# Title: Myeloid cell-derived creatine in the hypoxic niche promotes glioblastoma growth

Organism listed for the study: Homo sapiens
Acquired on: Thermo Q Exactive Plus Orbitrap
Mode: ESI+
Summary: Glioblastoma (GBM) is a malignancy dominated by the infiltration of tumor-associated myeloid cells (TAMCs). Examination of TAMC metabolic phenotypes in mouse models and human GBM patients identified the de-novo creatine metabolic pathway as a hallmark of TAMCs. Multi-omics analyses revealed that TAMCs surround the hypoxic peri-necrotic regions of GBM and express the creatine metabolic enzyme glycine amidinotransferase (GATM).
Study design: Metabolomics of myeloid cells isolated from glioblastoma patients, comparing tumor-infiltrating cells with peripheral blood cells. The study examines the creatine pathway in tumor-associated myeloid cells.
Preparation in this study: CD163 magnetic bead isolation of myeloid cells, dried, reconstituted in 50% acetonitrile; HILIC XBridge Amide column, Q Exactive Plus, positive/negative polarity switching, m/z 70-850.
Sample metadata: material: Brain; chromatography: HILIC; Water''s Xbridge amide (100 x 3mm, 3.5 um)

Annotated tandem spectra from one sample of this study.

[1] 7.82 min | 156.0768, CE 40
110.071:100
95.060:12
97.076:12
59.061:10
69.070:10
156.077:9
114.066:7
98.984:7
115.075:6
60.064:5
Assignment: Ion formula C6H10N3O2+; adduct and structure open. Another ion of the same compound would help confirm this. Estimated probability 0.94.
Peaks:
- 59.061 C2H7N2+ (C4H3NO2 lost)
- 69.070 C5H9+ (CHN3O2 lost)
- 95.060 C5H7N2+ (CH3NO2 lost)
- 97.076 C5H9N2+ (CHNO2 lost)
- 110.071 C5H8N3+ (CH2O2 lost)
- 114.066 C4H8N3O+ (C2H2O lost)
- 156.077 precursor

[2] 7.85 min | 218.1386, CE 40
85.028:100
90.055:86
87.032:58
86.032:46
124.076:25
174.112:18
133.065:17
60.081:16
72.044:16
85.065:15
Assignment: Ion formula C10H20NO4+; adduct and structure open. Estimated probability 1.00.
Peaks:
- 60.081 C3H10N+
- 72.044 C3H6NO+
- 85.028 C4H5O2+
- 85.065 C5H9O+
- 90.055 C3H8NO2+
- 124.076 C7H10NO+ (C3H10O3 lost)
- 133.065 C9H9O+ (CH11NO3 lost)
- 174.112 C8H16NO3+ (C2H4O lost)

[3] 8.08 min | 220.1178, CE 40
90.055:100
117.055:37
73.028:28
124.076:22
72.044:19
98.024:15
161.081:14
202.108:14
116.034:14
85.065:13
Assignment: Ion C9H18NO5+, likely [M+H]+ of C9H17NO5; structure open. Estimated probability 0.95.
Peaks:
- 72.044 C3H6NO+
- 73.028 C3H5O2+
- 85.065 C5H9O+
- 90.055 C3H8NO2+
- 98.024 C4H4NO2+
- 116.034 C4H6NO3+
- 117.055 C5H9O3+
- 124.076 C7H10NO+ (C2H8O4 lost)
- 161.081 C7H13O4+ (C2H5NO lost)
- 202.108 C9H16NO4+ (H2O lost)
Chance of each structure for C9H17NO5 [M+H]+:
- pantothenic acid, CC(C)(CO)C(O)C(=O)NCCC(=O)O 0.42
- other 0.58

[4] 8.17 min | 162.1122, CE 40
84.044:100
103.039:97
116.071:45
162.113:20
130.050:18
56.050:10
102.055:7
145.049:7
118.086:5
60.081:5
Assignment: Ion formula C7H16NO3+; adduct and structure open. Class: Organonitrogen compounds. Estimated probability 1.00.
Peaks:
- 56.050 C3H6N+
- 60.081 C3H10N+
- 84.044 C4H6NO+ (C3H10O2 lost)
- 102.055 C4H8NO2+ (C3H8O lost)
- 103.039 C4H7O3+ (C3H9N lost)
- 116.071 C5H10NO2+ (C2H6O lost)
- 118.086 C5H12NO2+ (C2H4O lost)
- 162.113 precursor

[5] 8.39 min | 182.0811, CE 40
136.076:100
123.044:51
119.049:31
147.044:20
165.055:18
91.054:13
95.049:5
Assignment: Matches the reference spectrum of Tyrosine. Formula C9H11NO3, ion [M+H]+, structure NC(Cc1ccc(O)cc1)C(=O)O. (Organic acids and derivatives / Carboxylic acids and derivatives).
Peaks:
- 91.054 C7H7+ (C2H5NO3 lost)
- 95.049 C6H7O+ (C3H5NO2 lost)
- 119.049 C8H7O+ (CH5NO2 lost)
- 123.044 C7H7O2+ (C2H5NO lost)
- 136.076 C8H10NO+ (CH2O2 lost)
- 147.044 C9H7O2+ (H2O + NH3 lost)
- 165.055 C9H9O3+ (NH3 lost)

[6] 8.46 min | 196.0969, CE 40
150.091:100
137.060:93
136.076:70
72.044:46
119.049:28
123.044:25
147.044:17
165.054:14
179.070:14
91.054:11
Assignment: Ion formula C10H14NO3+; adduct and structure open. Class: Carboxylic acids and derivatives. Estimated probability 1.00.
Peaks:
- 72.044 C3H6NO+
- 91.054 C7H7+
- 119.049 C8H7O+ (C2H7NO2 lost)
- 123.044 C7H7O2+ (C3H7NO lost)
- 136.076 C8H10NO+ (C2H4O2 lost)
- 137.060 C8H9O2+ (C2H5NO lost)
- 147.044 C9H7O2+ (CH7NO lost)
- 150.091 C9H12NO+ (CH2O2 lost)
- 165.054 C9H9O3+ (CH5N lost)
- 179.070 C10H11O3+ (NH3 lost)

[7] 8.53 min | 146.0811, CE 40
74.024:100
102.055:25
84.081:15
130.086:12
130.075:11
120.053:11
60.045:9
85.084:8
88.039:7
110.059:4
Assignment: Ion formula C6H12NO3+; adduct and structure open. Class: Carboxylic acids and derivatives. Estimated probability 0.98.
Peaks:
- 60.045 C2H6NO+ (C4H6O2 lost)
- 74.024 C2H4NO2+ (C4H8O lost)
- 84.081 C5H10N+ (CH2O3 lost)
- 88.039 C3H6NO2+ (C3H6O lost)
- 102.055 C4H8NO2+ (C2H4O lost)
- 110.059 C6H8NO+ (2 H2O lost)

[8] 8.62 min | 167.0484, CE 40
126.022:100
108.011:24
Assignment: Ion formula C4H11N2O3S+; adduct and structure open. Class: Organic sulfonic acids and derivatives. Estimated probability 0.99.
Peaks:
- 108.011 C2H6NO2S+ (C2H5NO lost)
- 126.022 C2H8NO3S+ (C2H3N lost)

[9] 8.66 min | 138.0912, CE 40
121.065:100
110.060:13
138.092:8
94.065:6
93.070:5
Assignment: Ion C8H12NO+, likely [M+H]+ of C8H11NO; structure open. Class: Benzene and substituted derivatives. Estimated probability 0.96.
Peaks:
- 93.070 C7H9+ (CH3NO lost)
- 94.065 C6H8N+ (C2H4O lost)
- 110.060 C6H8NO+ (C2H4 lost)
- 121.065 C8H9O+ (NH3 lost)
- 138.092 precursor
Chance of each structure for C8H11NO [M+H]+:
- Tyramine, NCCc1ccc(O)cc1 0.12
- other 0.88

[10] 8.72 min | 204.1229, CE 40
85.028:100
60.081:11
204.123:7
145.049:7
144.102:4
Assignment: Ion formula C9H18NO4+; adduct and structure open. Class: Carboxylic acids and derivatives. Estimated probability 1.00.
Peaks:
- 60.081 C3H10N+
- 85.028 C4H5O2+
- 144.102 C7H14NO2+ (C2H4O2 lost)
- 145.049 C6H9O4+ (C3H9N lost)
- 204.123 precursor

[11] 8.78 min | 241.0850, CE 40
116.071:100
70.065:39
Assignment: Ion formula C7H17N2O5S+; adduct and structure open. Class: Carboxylic acids and derivatives. Estimated probability 0.90.
Peaks:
- 70.065 C4H8N+
- 116.071 C5H10NO2+

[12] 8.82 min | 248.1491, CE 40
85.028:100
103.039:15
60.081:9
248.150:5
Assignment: CAR 4:0;O, C11H21NO5, [M+H]+ (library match). Belongs to acylcarnitine.
Peaks:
- 60.081 C3H10N+
- 85.028 C4H5O2+
- 103.039 C4H7O3+
- 248.150 precursor

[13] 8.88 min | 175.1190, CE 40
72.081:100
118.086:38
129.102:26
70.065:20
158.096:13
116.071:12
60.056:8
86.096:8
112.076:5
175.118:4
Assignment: Ion C6H15N4O2+, likely [M+H]+ of C6H14N4O2; structure open. Class: Carboxylic acids and derivatives. Estimated probability 0.97.
Peaks:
- 70.065 C4H8N+
- 72.081 C4H10N+
- 86.096 C5H12N+ (CH3N3O2 lost)
- 116.071 C5H10NO2+ (CH5N3 lost)
- 118.086 C5H12NO2+ (CH3N3 lost)
- 175.118 precursor
Chance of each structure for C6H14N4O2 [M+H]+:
- Arginine, NC(N)=NCCCC(N)C(=O)O 0.24
- other 0.76

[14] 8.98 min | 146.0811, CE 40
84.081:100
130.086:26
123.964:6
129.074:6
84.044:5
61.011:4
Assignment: Ion formula C6H12NO3+; adduct and structure open. Estimated probability 0.97.
Peaks:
- 84.044 C4H6NO+ (C2H6O2 lost)
- 84.081 C5H10N+ (CH2O3 lost)

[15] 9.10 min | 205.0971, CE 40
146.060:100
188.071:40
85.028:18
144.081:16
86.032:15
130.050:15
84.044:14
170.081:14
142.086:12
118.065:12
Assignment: C11H12N2O2, [M+H]+: Tryptophan or an isomer (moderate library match). NC(Cc1c[nH]c2ccccc12)C(=O)O. Class: Indoles and derivatives.
Peaks:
- 118.065 C8H8N+ (C3H5NO2 lost)
- 144.081 C10H10N+ (CH3NO2 lost)
- 146.060 C9H8NO+ (C2H5NO lost)
- 188.071 C11H10NO2+ (NH3 lost)

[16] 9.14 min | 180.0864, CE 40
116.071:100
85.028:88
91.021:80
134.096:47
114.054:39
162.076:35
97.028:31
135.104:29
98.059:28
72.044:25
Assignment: Ion C6H14NO5+, likely [M+H]+ of C6H13NO5; structure open. Class: Organooxygen compounds. Estimated probability 0.96.
Peaks:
- 72.044 C3H6NO+
- 85.028 C4H5O2+ (C2H9NO3 lost)
- 97.028 C5H5O2+ (CH9NO3 lost)
- 98.059 C5H8NO+ (CH6O4 lost)
- 114.054 C5H8NO2+ (CH6O3 lost)
- 116.071 C5H10NO2+ (CH2O2 + H2O lost)
- 162.076 C6H12NO4+ (H2O lost)
Chance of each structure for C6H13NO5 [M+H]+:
- Glucosamine, NC1C(O)OC(CO)C(O)C1O 0.17
- 2-amino-3,4,5,6-tetrahydroxyhexanal, NC(C=O)C(O)C(O)C(O)CO 0.15
- 2-amino-2,5-bis(hydroxymethyl)oxolane-3,4-diol, NC1(CO)OC(CO)C(O)C1O 0.08
- 6-iminohexane-1,2,3,4,5-pentol, N=CC(O)C(O)C(O)C(O)CO 0.06
- 2-amino-6-(hydroxymethyl)oxane-3,4,5-triol, NC1OC(CO)C(O)C(O)C1O 0.06
- other 0.48

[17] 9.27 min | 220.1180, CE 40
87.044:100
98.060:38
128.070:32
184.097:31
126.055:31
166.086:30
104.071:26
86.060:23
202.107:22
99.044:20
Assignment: Ion C9H18NO5+, likely [M+H]+ of C9H17NO5; structure open. Estimated probability 0.89.
Peaks:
- 86.060 C4H8NO+
- 87.044 C4H7O2+
- 98.060 C5H8NO+
- 99.044 C5H7O2+
- 104.071 C4H10NO2+
- 126.055 C6H8NO2+ (C3H10O3 lost)
- 128.070 C6H10NO2+ (C3H8O3 lost)
- 166.086 C9H12NO2+ (3 H2O lost)
- 184.097 C9H14NO3+ (2 H2O lost)
- 202.107 C9H16NO4+ (H2O lost)

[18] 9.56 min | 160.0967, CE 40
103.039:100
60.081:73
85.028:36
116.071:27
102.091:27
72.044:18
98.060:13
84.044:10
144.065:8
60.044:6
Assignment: Ion formula C7H14NO3+; adduct and structure open. Estimated probability 0.99.
Peaks:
- 60.044 C2H6NO+
- 60.081 C3H10N+
- 72.044 C3H6NO+ (C4H8O2 lost)
- 84.044 C4H6NO+ (C3H8O2 lost)
- 85.028 C4H5O2+ (C3H9NO lost)
- 98.060 C5H8NO+ (C2H6O2 lost)
- 102.091 C5H12NO+ (C2H2O2 lost)
- 103.039 C4H7O3+ (C3H7N lost)
- 116.071 C5H10NO2+ (C2H4O lost)
- 144.065 C6H10NO3+ (CH4 lost)
Chance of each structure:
- C[N+](C)(C)CC(O)C(=O)C=O as [M]+ (in silico) 0.22
- 3-Dehydrocarnitine, C[N+](C)(C)CC(=O)CC(=O)O as [M+H]+ 0.03
- other 0.75

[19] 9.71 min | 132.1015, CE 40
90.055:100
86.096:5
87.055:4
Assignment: Ion C6H14NO2+, likely [M+H]+ of C6H13NO2; structure open. Class: Carboxylic acids and derivatives. Estimated probability 0.99.
Peaks:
- 86.096 C5H12N+ (CH2O2 lost)
- 90.055 C3H8NO2+ (C3H6 lost)
Chance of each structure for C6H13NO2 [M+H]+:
- 2-(propan-2-ylamino)propanoic acid, CC(C)NC(C)C(=O)O 0.06
- Leucine, CC(C)CC(N)C(=O)O 0.05
- other 0.89

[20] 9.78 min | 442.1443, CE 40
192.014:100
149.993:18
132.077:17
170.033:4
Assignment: No confident match or formula.
